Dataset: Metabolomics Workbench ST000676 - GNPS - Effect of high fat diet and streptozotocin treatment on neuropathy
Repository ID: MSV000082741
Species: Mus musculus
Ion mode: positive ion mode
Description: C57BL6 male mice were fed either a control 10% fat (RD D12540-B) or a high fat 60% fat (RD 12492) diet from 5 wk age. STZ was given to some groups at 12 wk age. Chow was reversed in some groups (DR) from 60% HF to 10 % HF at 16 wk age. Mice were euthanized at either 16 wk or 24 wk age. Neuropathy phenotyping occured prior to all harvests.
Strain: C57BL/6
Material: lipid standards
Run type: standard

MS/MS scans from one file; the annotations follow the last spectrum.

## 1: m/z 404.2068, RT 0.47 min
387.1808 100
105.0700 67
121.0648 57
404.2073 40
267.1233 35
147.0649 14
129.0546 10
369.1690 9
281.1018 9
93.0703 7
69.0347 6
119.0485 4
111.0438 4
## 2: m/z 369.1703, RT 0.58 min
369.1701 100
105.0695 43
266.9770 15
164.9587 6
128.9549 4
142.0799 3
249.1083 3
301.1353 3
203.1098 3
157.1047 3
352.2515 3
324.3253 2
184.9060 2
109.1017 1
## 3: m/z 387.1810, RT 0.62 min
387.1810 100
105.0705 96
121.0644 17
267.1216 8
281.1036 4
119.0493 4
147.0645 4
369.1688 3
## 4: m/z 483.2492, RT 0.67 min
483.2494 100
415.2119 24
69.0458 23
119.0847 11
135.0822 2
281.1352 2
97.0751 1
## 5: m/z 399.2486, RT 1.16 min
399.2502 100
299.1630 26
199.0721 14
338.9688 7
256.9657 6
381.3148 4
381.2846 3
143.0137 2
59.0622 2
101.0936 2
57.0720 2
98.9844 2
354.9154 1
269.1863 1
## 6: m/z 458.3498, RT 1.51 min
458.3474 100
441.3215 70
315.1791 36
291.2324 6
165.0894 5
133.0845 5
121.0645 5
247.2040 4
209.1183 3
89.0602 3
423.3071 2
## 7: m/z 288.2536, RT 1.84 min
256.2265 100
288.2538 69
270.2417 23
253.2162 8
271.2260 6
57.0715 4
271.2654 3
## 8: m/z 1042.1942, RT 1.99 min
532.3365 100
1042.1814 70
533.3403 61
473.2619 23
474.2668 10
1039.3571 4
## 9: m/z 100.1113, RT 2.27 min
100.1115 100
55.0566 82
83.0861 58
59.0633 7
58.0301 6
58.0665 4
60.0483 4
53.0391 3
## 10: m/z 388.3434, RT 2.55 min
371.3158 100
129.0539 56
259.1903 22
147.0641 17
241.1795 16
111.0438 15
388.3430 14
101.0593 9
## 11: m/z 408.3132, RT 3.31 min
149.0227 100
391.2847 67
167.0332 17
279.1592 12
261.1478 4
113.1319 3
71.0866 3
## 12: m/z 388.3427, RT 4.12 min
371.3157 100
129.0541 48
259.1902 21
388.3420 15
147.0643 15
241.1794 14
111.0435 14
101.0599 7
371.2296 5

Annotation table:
1 (404.2068): C22H30NO6+; most likely C22H26O6 as [M+NH4]+. No structure assigned. Confidence 0.99.
Annotated peaks: 93.0703: C7H9+; 105.0700: C8H9+; 121.0648: C8H9O+; 129.0546: C6H9O3+; 147.0649: C6H11O4+; 267.1233: C14H19O5+; 281.1018: C14H17O6+; 369.1690: C22H25O5+; 387.1808: C22H27O6+; 404.2073: C22H30NO6+ (precursor)
Chance of each structure for C22H26O6 [M+NH4]+: Cc1ccc(C2OC3COC(c4ccc(C)cc4)OC3C(C(O)CO)O2)cc1: 0.47; Cc1cccc(C2OC3COC(c4cccc(C)c4)OC3C(C(O)CO)O2)c1: 0.06; Cc1ccccc1C1OC2COC(c3ccccc3C)OC2C(C(O)CO)O1: 0.05; Cc1ccc(C2OCC(C3OC(c4ccc(C)cc4)OC3C(O)CO)O2)cc1: 0.04; other: 0.38
2 (369.1703): Ion formula C22H25O5+; adduct and structure open. Another ion of the same compound would help confirm this. Confidence 0.93.
Annotated peaks: 105.0695: C8H9+; 369.1701: C22H25O5+ (precursor)
3 (387.1810): C22H27O6+; most likely C22H26O6 as [M+H]+. No structure assigned.
Annotated peaks: 105.0705: C8H9+; 121.0644: C8H9O+; 267.1216: C14H19O5+; 387.1810: C22H27O6+ (precursor)
Chance of each structure for C22H26O6 [M+H]+: Cc1ccc(C2OC3COC(c4ccc(C)cc4)OC3C(C(O)CO)O2)cc1: 0.51; Cc1ccc(C2OCC(C3OC(c4ccc(C)cc4)OC3C(O)CO)O2)cc1: 0.05; Cc1ccc(C2OCC(C(O)C(O)C3COC(c4ccc(C)cc4)O3)O2)cc1: 0.04; other: 0.40
4 (483.2492): Not annotated.
5 (399.2486): [M+H]+ of C18H39O7P: Tri(butoxyethyl)phosphate, CCCCOCCOP(=O)(OCCOCCCC)OCCOCCCC. Likely class: Organic phosphoric acids and derivatives. Confidence 0.93.
Annotated peaks: 98.9844: H4O4P+; 199.0721: C6H16O5P+; 269.1863: C12H30O4P+; 299.1630: C12H28O6P+ (piece *OP(=O)(OCCOCCCC)OCCOCCCC); 399.2502: C18H40O7P+ (precursor)
Chance of each structure for C18H39O7P [M+H]+: Tri(butoxyethyl)phosphate, CCCCOCCOP(=O)(OCCOCCCC)OCCOCCCC: 0.93; other: 0.07
6 (458.3498): C25H48NO6+; most likely C25H44O6 as [M+NH4]+. No structure assigned. Likely class: Benzene and substituted derivatives.
Annotated peaks: 121.0645: C8H9O+; 165.0894: C10H13O2+; 247.2040: C17H27O+; 315.1791: C16H27O6+; 441.3215: C25H45O6+; 458.3474: C25H48NO6+ (precursor)
Chance of each structure for C25H44O6 [M+NH4]+: CCCCCCC(C)(C)c1ccc(OCCOCCOCCOCCOCCO)cc1: 0.50; CCCCCCCCCc1ccc(OCCOCCOCCOCCOCCO)cc1: 0.06; CCC(C)CCC(CC)c1ccc(OCCOCCOCCOCCOCCO)cc1: 0.04; CCCCCC(C)(CC)c1ccc(OCCOCCOCCOCCOCCO)cc1: 0.04; other: 0.36
7 (288.2536): Ion formula C16H34NO3+; adduct and structure open. Confidence 0.99.
Annotated peaks: 253.2162: C16H29O2+; 256.2265: C15H30NO2+; 270.2417: C16H32NO2+; 271.2260: C16H31O3+; 288.2538: C16H34NO3+ (precursor)
8 (1042.1942): Unknown.
9 (100.1113): Level 2: Cyclohexylamine | C6H13N | [M+H]+ | NC1CCCCC1.
Annotated peaks: 53.0391: C4H5+; 83.0861: C6H11+; 100.1115: C6H14N+ (precursor)
10 (388.3434): Ion formula C22H46NO4+; adduct and structure open. Confidence 1.00.
Annotated peaks: 101.0593: C5H9O2+; 111.0438: C6H7O2+; 129.0539: C6H9O3+; 147.0641: C6H11O4+; 259.1903: C14H27O4+; 371.3158: C22H43O4+; 388.3430: C22H46NO4+ (precursor)
11 (408.3132): C24H42NO4+; most likely C24H38O4 as [M+NH4]+. No structure assigned.
Annotated peaks: 149.0227: C8H5O3+; 167.0332: C8H7O4+; 279.1592: C16H23O4+; 391.2847: C24H39O4+
Chance of each structure for C24H38O4 [M+NH4]+: Bis(2-ethylhexyl) terephthalate, CCCCC(CC)COC(=O)c1ccc(C(=O)OCC(CC)CCCC)cc1: 0.30; bis(2-ethylhexyl) benzene-1,3-dicarboxylate, CCCCC(CC)COC(=O)c1cccc(C(=O)OCC(CC)CCCC)c1: 0.05; other: 0.65
12 (388.3427): Ion formula C22H46NO4+; adduct and structure open. Likely class: Fatty Acyls.
Annotated peaks: 101.0599: C5H9O2+; 111.0435: C6H7O2+; 129.0541: C6H9O3+; 147.0643: C6H11O4+; 259.1902: C14H27O4+; 371.3157: C22H43O4+; 388.3420: C22H46NO4+ (precursor)
